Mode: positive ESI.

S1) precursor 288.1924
69.0704 3
70.0655 4
72.0811 31 C4H10N+
75.0556 9 C2H7N2O+
84.0811 3
86.0966 42 C5H12N+
87.1000 2
116.0710 5 C5H10NO2+ (C8H16N2O2 lost)
117.0745 3
118.0867 5 C5H12NO2+ (C8H14N2O2 lost)
129.1026 100 C6H13N2O+ (C7H13NO3 lost)
130.1063 7
132.1022 19 C6H14NO2+ (C7H12N2O2 lost)
137.0717 3
143.1183 73 C7H15N2O+ (C6H11NO3 lost)
144.1215 3
157.0973 18 C7H13N2O2+ (C6H13NO2 lost)
158.1011 2
171.1130 9 C8H15N2O2+ (C5H11NO2 lost)
203.9958 4
222.0056 4
222.9928 2
265.9963 5
271.1079 3
272.0922 3
Result: C13H26N3O4+; most likely C13H25N3O4 as [M+H]+. No structure assigned. Class: Carboxylic acids and derivatives. Eluted at 1.9 min.
Candidates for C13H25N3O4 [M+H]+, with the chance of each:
- Gly-Val-Leu, CC(C)CC(NC(=O)C(NC(=O)CN)C(C)C)C(=O)O 0.32
- Gly-Val-Ile, CCC(C)C(NC(=O)C(NC(=O)CN)C(C)C)C(=O)O 0.07
- other 0.61

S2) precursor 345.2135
70.0656 6 C4H8N+
72.0811 51 C4H10N+
73.0846 2
86.0966 52 C5H12N+
87.0556 6 C3H7N2O+
87.1000 2
88.0397 2
91.8900 3
110.0715 3
116.0709 9 C5H10NO2+
127.0870 14 C6H11N2O+
129.1025 3
132.1022 9 C6H14NO2+
141.1028 22 C7H13N2O+
152.0711 5 C8H10NO2+ (C7H19N3O3 lost)
155.1184 8 C8H15N2O+ (C7H14N2O4 lost)
167.0822 5 C8H11N2O2+ (C7H18N2O3 lost)
169.0973 19 C8H13N2O2+ (C7H16N2O3 lost)
183.1138 4
186.1242 100 C8H16N3O2+ (C7H13NO3 lost)
187.1279 6
199.1814 8 C11H23N2O+ (C4H6N2O4 lost)
200.1400 20 C9H18N3O2+ (C6H11NO3 lost)
201.1239 9 C9H17N2O3+ (C6H12N2O2 lost)
201.1441 3
214.1192 23 C9H16N3O3+ (C6H13NO2 lost)
215.1033 3
215.1225 3
215.1391 4 C10H19N2O3+ (C5H10N2O2 lost)
221.0540 5
227.1760 3
228.1352 5 C10H18N3O3+ (C5H11NO2 lost)
231.1712 3
247.1294 15 C10H19N2O5+ (C5H10N2 lost)
311.1609 6
327.0612 2
Result: C15H29N4O5+; most likely C15H28N4O5 as [M+H]+. No structure assigned. Eluted at 1.9 min.
Candidates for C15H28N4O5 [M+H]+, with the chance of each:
- Asn-Val-Ile, CCC(C)C(NC(=O)C(NC(=O)C(N)CC(N)=O)C(C)C)C(=O)O 0.11
- Asn-Val-Leu, CC(C)CC(NC(=O)C(NC(=O)C(N)CC(N)=O)C(C)C)C(=O)O 0.05
- other 0.84

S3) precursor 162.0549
120.0447 100 C7H6NO+ (C2H2O lost)
121.0287 17 C7H5O2+ (C2H3N lost)
121.0480 7
139.9826 2
162.0551 19 C9H8NO2+ precursor
Result: Composition C9H8NO2+; not identified further. Eluted at 2.0 min.

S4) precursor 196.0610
108.0446 5 C6H6NO+ (C3H4O3 lost)
110.0603 3
136.0398 50 C7H6NO2+ (C2H4O2 lost)
137.0431 4
152.0709 6 C8H10NO2+ (CO2 lost)
154.0501 3
178.0502 100 C9H8NO3+ (H2O lost)
179.0536 11
196.0611 49 C9H10NO4+ precursor
Result: Composition C9H10NO4+; not identified further. Eluted at 2.0 min.

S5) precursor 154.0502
51.9405 2
67.0547 2 C5H7+ (C2HNO3 lost)
72.9374 9
80.0498 2 C5H6N+ (C2H2O3 lost)
81.0701 1
83.9298 1
84.0446 1
90.9478 3
95.0493 1
95.0856 1
97.0649 1
103.9559 1
108.0446 10 C6H6NO+ (CH2O2 lost)
108.0809 1
109.0479 1
109.0650 2
109.1015 2
110.0602 1
111.0443 2 C6H7O2+ (HNCO lost)
112.0395 1
112.0759 2
113.9640 23
114.0552 2
119.9511 1
126.0554 4 C6H8NO2+ (CO lost)
126.0916 1
126.9725 1
130.0172 1
131.9515 1
131.9746 6
136.0398 38 C7H6NO2+ (H2O lost)
136.0763 3
137.0429 3
137.0600 1
149.9617 2
154.0501 100 C7H8NO3+ precursor
Result: Composition C7H8NO3+; not identified further. Class: Benzene and substituted derivatives. Possibly formed in the source. Eluted at 2.1 min.

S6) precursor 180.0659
94.0652 100 C6H8N+ (C3H2O3 lost)
95.0686 7
120.0446 2 C7H6NO+ (C2H4O2 lost)
136.0761 17 C8H10NO+ (CO2 lost)
138.0554 12 C7H8NO2+ (C2H2O lost)
162.0550 13 C9H8NO2+ (H2O lost)
180.0658 51 C9H10NO3+ precursor
Result: Neutral formula C9H9NO3 ([M+H]+); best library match 4-Acetamidobenzoic acid, SMILES OC(=O)c1ccc(NC(C)=O)cc1. (Benzenoids / Benzene and substituted derivatives). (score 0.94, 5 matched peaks). Eluted at 2.2 min.

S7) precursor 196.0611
108.0445 6 C6H6NO+ (C3H4O3 lost)
110.0602 3
136.0397 60 C7H6NO2+ (C2H4O2 lost)
137.0430 5
152.0708 7 C8H10NO2+ (CO2 lost)
154.0501 7 C7H8NO3+ (C2H2O lost)
178.0501 100 C9H8NO3+ (H2O lost)
179.0535 10
196.0609 73 C9H10NO4+ precursor
Result: C9H10NO4+; most likely C9H9NO4 as [M+H]+. No structure assigned. Eluted at 2.2 min.

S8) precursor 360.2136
56.0500 8 C3H6N+
60.0448 5 C2H6NO+
70.0654 27 C4H8N+
72.0811 97 C4H10N+
73.0844 8
81.0336 9 C5H5O+
84.0446 14 C4H6NO+
84.0809 11 C5H10N+
86.0966 100 C5H12N+
91.8891 6
102.0551 10 C4H8NO2+
104.0530 15
110.0716 5 C5H8N3+
116.0709 52 C5H10NO2+
118.0864 10 C5H12NO2+
120.0446 6 C7H6NO+
120.0810 11 C8H10N+
129.1026 12 C6H13N2O+
132.1022 20 C6H14NO2+
138.0916 6 C8H12NO+
143.1181 6 C7H15N2O+
146.0637 5
169.1340 16 C9H17N2O+ (C7H13NO5 lost)
180.0660 5 C9H10NO3+ (C7H20N2O3 lost)
183.1133 10 C9H15N2O2+ (C7H15NO4 lost)
197.1292 13 C10H17N2O2+ (C6H13NO4 lost)
201.1238 41 C9H17N2O3+ (C7H13NO3 lost)
211.1090 5 C10H15N2O3+ (C6H15NO3 lost)
215.1389 8 C10H19N2O3+ (C6H11NO3 lost)
217.1365 20
219.1499 7 C13H19N2O+ (C3H11NO5 lost)
229.1183 31 C10H17N2O4+ (C6H13NO2 lost)
229.1288 6
230.1217 5
243.1340 17 C11H19N2O4+ (C5H11NO2 lost)
247.1291 12 C10H19N2O5+ (C6H11NO lost)
Result: C16H30N3O6+; most likely C16H29N3O6 as [M+H]+. No structure assigned. Eluted at 2.3 min.

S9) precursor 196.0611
79.0545 3
83.9300 3
89.0598 9
91.8896 4
93.0700 4 C7H9+ (C2HNO4 lost)
103.9560 3
107.0856 4
108.0445 5 C6H6NO+ (C3H4O3 lost)
110.0602 6 C6H8NO+ (C3H2O3 lost)
113.9640 9
123.0807 3
125.9645 3
126.9724 5
131.9513 6
131.9746 4
133.0862 3
133.1015 5
135.1173 7
136.0398 68 C7H6NO2+ (C2H4O2 lost)
137.0432 5
137.0602 6 C8H9O2+ (CHNO2 lost)
137.0968 3
144.9830 3
149.9619 9
150.0912 3
151.0756 6
151.1119 3
152.0708 9 C8H10NO2+ (CO2 lost)
154.0500 9 C7H8NO3+ (C2H2O lost)
155.9747 3
172.9778 6
178.0502 100 C9H8NO3+ (H2O lost)
178.0867 2
179.0536 8
179.1071 7
196.0611 80 C9H10NO4+ precursor
Result: C9H9NO4, seen as [M+H]+; assigned to N-Acetyl Mesalazine, CC(=O)Nc1ccc(O)c(C(=O)O)c1. Class: Benzene and substituted derivatives. Eluted at 2.6 min.
Candidates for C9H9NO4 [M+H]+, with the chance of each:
- N-Acetyl Mesalazine, CC(=O)Nc1ccc(O)c(C(=O)O)c1 0.90
- other 0.10

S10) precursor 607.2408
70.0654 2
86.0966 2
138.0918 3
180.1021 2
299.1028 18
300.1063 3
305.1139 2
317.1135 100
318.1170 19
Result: Unassigned. Eluted at 2.9 min.

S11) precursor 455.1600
86.0966 2
124.0761 3
151.0868 3
169.0530 2
196.0763 5 C13H10NO+
205.0748 3
208.0761 6 C14H10NO+
222.0787 3
223.0868 100 C14H11N2O+
224.0902 14
251.0929 20 C14H11N4O+
275.1389 3
283.0717 3
301.0821 8 C10H14ClN6O3+ (C12H10 lost)
303.1343 3
319.0926 20
391.1326 3
393.1234 2
393.1452 2
401.1718 5 C22H21N6O2+ (H3ClO lost)
411.1558 2
421.1396 3
438.1298 5
438.1658 5
439.1511 9
Result: C22H24ClN6O3+; most likely C22H23ClN6O3 as [M+H]+. No structure assigned. Eluted at 3.0 min.

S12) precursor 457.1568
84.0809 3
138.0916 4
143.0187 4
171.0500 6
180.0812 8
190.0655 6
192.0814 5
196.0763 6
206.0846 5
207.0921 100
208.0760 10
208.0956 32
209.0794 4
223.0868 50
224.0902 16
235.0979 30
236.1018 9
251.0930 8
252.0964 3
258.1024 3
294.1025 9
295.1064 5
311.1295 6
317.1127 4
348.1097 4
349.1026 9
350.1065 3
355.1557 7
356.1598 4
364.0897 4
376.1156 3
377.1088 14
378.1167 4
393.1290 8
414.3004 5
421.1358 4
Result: Unassigned. Eluted at 3.2 min.

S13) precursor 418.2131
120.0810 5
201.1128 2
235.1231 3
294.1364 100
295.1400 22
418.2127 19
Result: No annotation. Eluted at 3.2 min.

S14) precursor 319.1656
55.0548 7 C4H7+
55.9141 6
67.0546 7 C5H7+
86.0967 8 C5H12N+
95.0856 12 C7H11+
97.0649 17 C6H9O+
99.0441 12 C5H7O2+
101.0598 15 C5H9O2+
105.9343 8
109.0649 9 C7H9O+
121.1015 9 C9H13+ (C8H10N2O4 lost)
123.0806 7 C8H11O+ (C9H12N2O3 lost)
124.0761 15 C7H10NO+ (C10H13NO3 lost)
132.0479 9
139.0753 8 C8H11O2+ (C9H12N2O2 lost)
148.0759 100 C9H10NO+ (C8H13NO3 lost)
149.0840 9
151.0418 8
159.9387 7
160.0428 55
166.0866 94 C9H12NO2+ (C8H11NO2 lost)
167.0897 17
180.0480 26
188.0707 8 C11H10NO2+ (C6H13NO2 lost)
193.8942 7
194.0818 51 C10H12NO3+ (C7H11NO lost)
198.0590 10
273.1273 16
273.1595 30 C16H21N2O2+ (CH2O2 lost)
274.1613 9
301.1553 38 C17H21N2O3+ (H2O lost)
302.1400 9 C17H20NO4+ (NH3 lost)
302.1578 13
Result: Composition C17H23N2O4+; not identified further. Eluted at 3.4 min.
Candidates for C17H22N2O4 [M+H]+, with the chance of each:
- CCc1c(Cc2[nH]c(C(=O)O)c(C)c2CC)[nH]c(C(=O)O)c1C 0.15
- other 0.85

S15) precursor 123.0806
56.9653 17
67.0547 3
70.0130 16
79.0181 100 C5H3O+ (C3H8 lost)
79.0544 2
80.0346 2
81.0145 4
81.0701 4
83.0605 4
88.0232 58
95.0493 3
96.0444 9
97.0285 3
100.0244 8
123.0807 35 C8H11O+ precursor
Result: C8H11O+; most likely C8H10O as [M+H]+. No structure assigned. Eluted at 3.4 min.

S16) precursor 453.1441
153.0701 3
178.0780 6
180.0811 14 C13H10N+
190.0655 13 C14H8N+
192.0686 2
201.0430 2
206.0843 7
207.0920 100 C14H11N2+
208.0955 13
219.0532 6 C8H12ClN2O3+
235.0979 30 C14H11N4+
236.1015 4
Result: Composition C22H22ClN6O3+; not identified further. Eluted at 3.5 min.

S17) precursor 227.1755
55.0547 5 C4H7+ (C8H16N2O2 lost)
69.0702 4
75.9056 2
79.0595 3
81.0700 5 C6H9+ (C6H14N2O2 lost)
83.0591 2
83.0856 8 C6H11+ (C6H12N2O2 lost)
86.0964 3
90.9767 28
93.0699 5 C7H9+ (C5H14N2O2 lost)
95.0855 7 C7H11+ (C5H12N2O2 lost)
97.0650 4
99.0443 6 C5H7O2+ (C7H16N2 lost)
100.1122 100 C6H14N+ (C6H9NO2 lost)
101.1155 6
109.0651 3
109.1015 6 C8H13+ (C4H10N2O2 lost)
111.0443 6 C6H7O2+ (C6H16N2 lost)
114.0911 3
115.9178 3
121.0652 3
121.1014 5 C9H13+ (C3H10N2O2 lost)
123.0807 6 C8H11O+ (C4H12N2O lost)
135.0808 4
135.1170 4
147.1171 5 C11H15+ (CH8N2O2 lost)
163.1118 5 C11H15O+ (CH8N2O lost)
163.9404 6
177.1288 3
184.1001 19
188.1759 3
193.1233 4
209.1174 4
209.1651 26 C12H21N2O+ (H2O lost)
210.1690 4
227.1754 47 C12H23N2O2+ precursor
Result: Composition C12H23N2O2+; not identified further. Eluted at 3.5 min.

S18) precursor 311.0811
76.0364 5
80.8699 6
81.0486 5
92.0498 7 C6H6N+
95.0855 9
99.0437 6
107.0856 9
108.0445 25 C6H6NO+
131.0858 6
136.1124 9
155.0694 9 C6H9N3O2+•
156.0116 63 C6H6NO2S+ (C6H9N3O2 lost)
156.0770 63 C6H10N3O2+ (C6H5NO2S lost)
165.1453 7
181.0837 9
244.0263 8
245.1033 16 C12H13N4O2+ (H2O2S lost)
266.9115 8
273.0871 8
275.1651 10
311.0807 100 C12H15N4O4S+ precursor
Result: Level 3: C12H14N4O4S | [M+H]+ | Sulfadimethoxine or isomer | COc1cc(NS(=O)(=O)c2ccc(N)cc2)nc(OC)n1 Ambiguous: Sulfadoxine (COc1ncnc(NS(=O)(=O)c2ccc(N)cc2)c1OC) fits too. Class: Benzenoids / Benzene and substituted derivatives. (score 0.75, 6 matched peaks). Eluted at 3.6 min.

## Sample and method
Organism: Homo sapiens
Acquired on: Q Exactive
Preparation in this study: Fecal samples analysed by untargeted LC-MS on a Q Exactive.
Clinical group: inflammatory bowel disease
Material: feces
Title: IBD Stool Samples Metabolomics
Tags: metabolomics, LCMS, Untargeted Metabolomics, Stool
